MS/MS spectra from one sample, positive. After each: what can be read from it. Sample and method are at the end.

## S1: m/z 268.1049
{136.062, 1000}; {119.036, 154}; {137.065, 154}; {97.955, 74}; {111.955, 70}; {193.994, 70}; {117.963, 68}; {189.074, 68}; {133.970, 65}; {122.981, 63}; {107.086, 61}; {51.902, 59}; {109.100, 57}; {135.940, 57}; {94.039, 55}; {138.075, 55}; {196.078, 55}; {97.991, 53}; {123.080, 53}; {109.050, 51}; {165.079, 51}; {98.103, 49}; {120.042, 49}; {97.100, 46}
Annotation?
Ion C10H14N5O4+, likely [M+H]+ of C10H13N5O4; structure open. Likely class: Purine nucleosides. Estimated probability 0.92. Eluted at 11.3 min.
Ranked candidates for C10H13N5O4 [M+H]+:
Adenosine, Nc1ncnc2c1ncn2C1OC(CO)C(O)C1O 0.16
2-(hydroxymethyl)-5-(2-imino-1H-purin-9-yl)oxolane-3,4-diol, N=c1nc2c(c[nH]1)ncn2C1OC(CO)C(O)C1O 0.04
other 0.80
Fragment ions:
94.039 = C4H4N3+
97.100 = C7H13+
119.036 = C5H3N4+
136.062 = C5H6N5+

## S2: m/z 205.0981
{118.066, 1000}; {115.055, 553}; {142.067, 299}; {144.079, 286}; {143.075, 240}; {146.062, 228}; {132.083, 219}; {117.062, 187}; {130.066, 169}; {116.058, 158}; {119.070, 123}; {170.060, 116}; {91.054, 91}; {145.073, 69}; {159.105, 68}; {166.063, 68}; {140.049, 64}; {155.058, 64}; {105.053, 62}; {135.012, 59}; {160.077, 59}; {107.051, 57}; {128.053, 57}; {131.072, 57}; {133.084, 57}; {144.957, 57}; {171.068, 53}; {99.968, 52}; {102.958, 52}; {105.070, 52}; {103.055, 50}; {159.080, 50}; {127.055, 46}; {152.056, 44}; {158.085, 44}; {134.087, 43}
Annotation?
Ion C11H13N2O2+, likely [M+H]+ of C11H12N2O2; structure open. Estimated probability 0.96. Eluted at 13.6 min.
Ranked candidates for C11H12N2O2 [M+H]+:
Tryptophan, NC(Cc1c[nH]c2ccccc12)C(=O)O 0.30
other 0.70
Fragment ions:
91.054 = C7H7+
103.055 = C8H7+
105.070 = C8H9+
115.055 = C9H7+
118.066 = C8H8N+
127.055 = C10H7+
130.066 = C9H8N+
140.049 = C10H6N+
142.067 = C10H8N+
144.079 = C10H10N+
160.077 = C10H10NO+
170.060 = C11H8NO+

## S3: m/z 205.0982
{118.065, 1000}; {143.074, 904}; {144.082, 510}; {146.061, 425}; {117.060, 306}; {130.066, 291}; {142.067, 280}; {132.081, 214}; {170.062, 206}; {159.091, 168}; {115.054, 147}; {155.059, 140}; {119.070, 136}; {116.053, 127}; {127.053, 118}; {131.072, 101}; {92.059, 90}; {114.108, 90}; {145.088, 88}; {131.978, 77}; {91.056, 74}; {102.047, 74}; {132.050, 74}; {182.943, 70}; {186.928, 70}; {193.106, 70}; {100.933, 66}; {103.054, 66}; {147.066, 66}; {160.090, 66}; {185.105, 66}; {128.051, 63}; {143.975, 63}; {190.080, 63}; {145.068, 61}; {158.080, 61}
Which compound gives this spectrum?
Formula C11H12N2O2, ion [M+H]+. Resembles Tryptophan (NC(Cc1c[nH]c2ccccc12)C(=O)O) but not peak for peak; possibly an isomer. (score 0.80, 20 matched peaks). Eluted at 13.9 min.
Fragment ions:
103.054 = C8H7+
115.054 = C9H7+
118.065 = C8H8N+
128.051 = C9H6N+
130.066 = C9H8N+
132.081 = C9H10N+
144.082 = C10H10N+
146.061 = C9H8NO+
159.091 = C10H11N2+

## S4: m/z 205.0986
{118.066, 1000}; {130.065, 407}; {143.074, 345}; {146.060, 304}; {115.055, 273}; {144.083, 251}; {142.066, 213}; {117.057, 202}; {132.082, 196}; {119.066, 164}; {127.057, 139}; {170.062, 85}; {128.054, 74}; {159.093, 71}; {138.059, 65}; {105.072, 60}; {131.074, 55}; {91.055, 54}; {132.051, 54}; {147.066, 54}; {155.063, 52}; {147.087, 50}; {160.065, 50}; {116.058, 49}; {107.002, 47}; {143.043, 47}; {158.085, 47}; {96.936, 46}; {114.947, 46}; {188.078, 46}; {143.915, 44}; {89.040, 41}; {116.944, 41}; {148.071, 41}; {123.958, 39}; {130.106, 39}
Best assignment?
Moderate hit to Tryptophan, NC(Cc1c[nH]c2ccccc12)C(=O)O; C11H12N2O2 as [M+H]+. The formula is firmer than the structure. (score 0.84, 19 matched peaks). Eluted at 13.9 min.
Fragment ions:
89.040 = C7H5+
91.055 = C7H7+
115.055 = C9H7+
118.066 = C8H8N+
130.065 = C9H8N+
132.082 = C9H10N+
142.066 = C10H8N+
146.060 = C9H8NO+
159.093 = C10H11N2+

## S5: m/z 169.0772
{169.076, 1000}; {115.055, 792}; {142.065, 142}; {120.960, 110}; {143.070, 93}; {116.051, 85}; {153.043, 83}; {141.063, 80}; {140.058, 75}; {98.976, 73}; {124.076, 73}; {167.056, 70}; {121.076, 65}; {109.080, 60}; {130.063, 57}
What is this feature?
Ion C11H9N2+, likely [M+H]+ of C11H8N2; structure open. Estimated probability 0.97. Eluted at 14.9 min.
Ranked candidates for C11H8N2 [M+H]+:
Norharman, c1ccc2c(c1)[nH]c1cnccc12 0.27
Carboline, c1ccc2c(c1)[nH]c1ncccc12 0.08
5-Carboline, c1ccc2c(c1)[nH]c1ccncc12 0.03
other 0.62
Fragment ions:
115.055 = C9H7+
116.051 = C8H6N+
142.065 = C10H8N+
169.076 = precursor

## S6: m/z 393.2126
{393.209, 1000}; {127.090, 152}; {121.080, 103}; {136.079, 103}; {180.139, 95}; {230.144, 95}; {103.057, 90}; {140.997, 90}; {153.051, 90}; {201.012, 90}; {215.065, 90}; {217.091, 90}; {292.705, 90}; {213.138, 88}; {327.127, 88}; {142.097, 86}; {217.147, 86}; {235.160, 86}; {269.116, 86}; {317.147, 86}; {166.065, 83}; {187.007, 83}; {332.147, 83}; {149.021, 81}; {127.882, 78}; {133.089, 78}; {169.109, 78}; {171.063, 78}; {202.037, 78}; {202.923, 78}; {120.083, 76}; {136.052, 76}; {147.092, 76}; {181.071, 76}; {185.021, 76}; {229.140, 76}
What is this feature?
No annotation. Eluted at 16.4 min.

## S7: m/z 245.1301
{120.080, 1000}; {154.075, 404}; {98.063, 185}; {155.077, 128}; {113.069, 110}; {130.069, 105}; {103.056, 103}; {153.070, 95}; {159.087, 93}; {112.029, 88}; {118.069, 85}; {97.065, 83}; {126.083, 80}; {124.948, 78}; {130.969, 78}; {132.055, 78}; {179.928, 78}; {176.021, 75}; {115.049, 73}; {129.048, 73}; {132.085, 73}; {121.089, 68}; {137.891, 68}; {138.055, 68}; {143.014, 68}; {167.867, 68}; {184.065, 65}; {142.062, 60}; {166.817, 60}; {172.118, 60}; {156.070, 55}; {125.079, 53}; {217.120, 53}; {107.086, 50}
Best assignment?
Ion C14H17N2O2+, likely [M+H]+ of C14H16N2O2; structure open. Likely class: Carboxylic acids and derivatives. Estimated probability 0.91. Eluted at 19.4 min.
Ranked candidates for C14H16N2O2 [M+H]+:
cyclo(L-Phe-D-Pro), O=C1NC(Cc2ccccc2)C(=O)N2CCCC12 0.25
other 0.75
Fragment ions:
97.065 = C6H9O+
107.086 = C8H11+
115.049 = C4H7N2O2+
120.080 = C8H10N+
138.055 = C7H8NO2+
153.070 = C12H9+

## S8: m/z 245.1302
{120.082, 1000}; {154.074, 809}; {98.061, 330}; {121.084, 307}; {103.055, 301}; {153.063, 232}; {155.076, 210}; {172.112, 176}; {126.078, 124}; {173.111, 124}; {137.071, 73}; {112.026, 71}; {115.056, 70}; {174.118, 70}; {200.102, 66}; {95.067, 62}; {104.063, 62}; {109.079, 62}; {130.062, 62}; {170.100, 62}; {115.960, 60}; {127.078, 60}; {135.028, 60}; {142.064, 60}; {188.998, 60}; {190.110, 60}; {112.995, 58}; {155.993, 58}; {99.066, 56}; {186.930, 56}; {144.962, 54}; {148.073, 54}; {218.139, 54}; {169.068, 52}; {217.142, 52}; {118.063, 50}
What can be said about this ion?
Composition C14H17N2O2+; not identified further. Likely class: Carboxylic acids and derivatives. Estimated probability 0.99. Eluted at 19.7 min.
Fragment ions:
98.061 = C5H8NO+
103.055 = C8H7+
115.056 = C9H7+
120.082 = C8H10N+
137.071 = C7H9N2O+
142.064 = C10H8N+
172.112 = C12H14N+

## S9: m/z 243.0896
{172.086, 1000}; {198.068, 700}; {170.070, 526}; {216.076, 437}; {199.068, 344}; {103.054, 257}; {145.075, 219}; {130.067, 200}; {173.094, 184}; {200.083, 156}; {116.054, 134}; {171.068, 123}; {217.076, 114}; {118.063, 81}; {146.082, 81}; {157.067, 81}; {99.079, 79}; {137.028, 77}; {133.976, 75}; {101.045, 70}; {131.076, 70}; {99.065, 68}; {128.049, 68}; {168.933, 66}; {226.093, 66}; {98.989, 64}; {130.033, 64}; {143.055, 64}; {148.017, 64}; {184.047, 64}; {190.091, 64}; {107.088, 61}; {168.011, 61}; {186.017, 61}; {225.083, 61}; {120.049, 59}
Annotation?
C12H10N4O2, [M+H]+: lumichrome or an isomer (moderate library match). Cc1cc2nc3nc(O)nc(O)c3nc2cc1C. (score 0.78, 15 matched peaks). Eluted at 20.7 min.
Fragment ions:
103.054 = C8H7+
145.075 = C9H9N2+
170.070 = C10H8N3+
172.086 = C10H10N3+
198.068 = C11H8N3O+
200.083 = C11H10N3O+
216.076 = C11H10N3O2+

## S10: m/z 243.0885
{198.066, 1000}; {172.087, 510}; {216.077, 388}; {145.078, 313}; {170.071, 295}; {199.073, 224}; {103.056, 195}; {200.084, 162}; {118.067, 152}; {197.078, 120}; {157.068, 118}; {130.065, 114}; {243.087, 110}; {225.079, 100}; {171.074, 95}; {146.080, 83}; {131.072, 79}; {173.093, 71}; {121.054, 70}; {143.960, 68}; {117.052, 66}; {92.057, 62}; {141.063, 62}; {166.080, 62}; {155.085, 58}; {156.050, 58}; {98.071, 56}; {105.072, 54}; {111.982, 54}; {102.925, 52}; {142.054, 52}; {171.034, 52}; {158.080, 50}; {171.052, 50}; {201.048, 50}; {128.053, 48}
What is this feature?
Formula C12H10N4O2, ion [M+H]+. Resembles lumichrome (Cc1cc2nc3nc(O)nc(O)c3nc2cc1C) but not peak for peak; possibly an isomer. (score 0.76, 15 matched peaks). Eluted at 20.7 min.
Fragment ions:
103.056 = C8H7+
130.065 = C9H8N+
170.071 = C10H8N3+
172.087 = C10H10N3+
198.066 = C11H8N3O+
200.084 = C11H10N3O+
216.077 = C11H10N3O2+
243.087 = precursor

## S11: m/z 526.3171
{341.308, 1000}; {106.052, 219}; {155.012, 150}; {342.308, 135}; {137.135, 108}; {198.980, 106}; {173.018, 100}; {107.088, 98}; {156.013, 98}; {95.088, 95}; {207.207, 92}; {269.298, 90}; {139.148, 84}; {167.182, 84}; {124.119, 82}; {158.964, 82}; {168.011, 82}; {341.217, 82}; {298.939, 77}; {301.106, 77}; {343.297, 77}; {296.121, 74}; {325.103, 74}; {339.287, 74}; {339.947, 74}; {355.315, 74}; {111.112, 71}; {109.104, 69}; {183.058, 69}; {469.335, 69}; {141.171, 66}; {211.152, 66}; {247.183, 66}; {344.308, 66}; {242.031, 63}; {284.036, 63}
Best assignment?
Composition C24H49NO9P+; not identified further. Estimated probability 0.98. Eluted at 22.5 min.
Fragment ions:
139.148 = C10H19+
198.980 = C7H4O5P+
301.106 = C10H22O8P+
325.103 = C12H22O8P+
339.287 = C21H39O3+
341.308 = C21H41O3+

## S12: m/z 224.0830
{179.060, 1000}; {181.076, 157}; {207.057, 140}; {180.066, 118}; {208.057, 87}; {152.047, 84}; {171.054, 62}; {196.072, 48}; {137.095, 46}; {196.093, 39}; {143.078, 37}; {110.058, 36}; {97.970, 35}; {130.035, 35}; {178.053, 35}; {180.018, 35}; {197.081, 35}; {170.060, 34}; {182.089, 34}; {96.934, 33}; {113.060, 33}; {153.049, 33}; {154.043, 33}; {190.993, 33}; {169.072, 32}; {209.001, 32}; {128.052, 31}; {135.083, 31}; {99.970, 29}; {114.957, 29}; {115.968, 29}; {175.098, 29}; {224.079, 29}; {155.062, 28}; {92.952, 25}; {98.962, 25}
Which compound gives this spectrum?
[M+H]+ of C13H9N3O: phenazine-1-carboxamide, NC(=O)c1cccc2nc3ccccc3nc12. Estimated probability 0.91. Eluted at 22.9 min.
Ranked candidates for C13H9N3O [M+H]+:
phenazine-1-carboxamide, NC(=O)c1cccc2nc3ccccc3nc12 0.91
other 0.09
Fragment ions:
171.054 = C10H7N2O+
179.060 = C12H7N2+
181.076 = C12H9N2+
207.057 = C13H7N2O+
224.079 = precursor

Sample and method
Species: Pseudomonas aeruginosa
Mass spectrometer: maXis
Study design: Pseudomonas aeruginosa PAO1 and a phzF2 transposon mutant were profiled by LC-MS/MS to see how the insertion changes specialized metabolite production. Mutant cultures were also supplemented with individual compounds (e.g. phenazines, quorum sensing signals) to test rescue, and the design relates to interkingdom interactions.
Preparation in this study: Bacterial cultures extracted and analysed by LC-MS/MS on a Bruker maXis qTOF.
Genotype: phzF2 transposon insertion mutant
Strain: PAO1 phzF2 transposon mutant
Study: Paeruginosa PAO1 - PhzF2 metabolomics
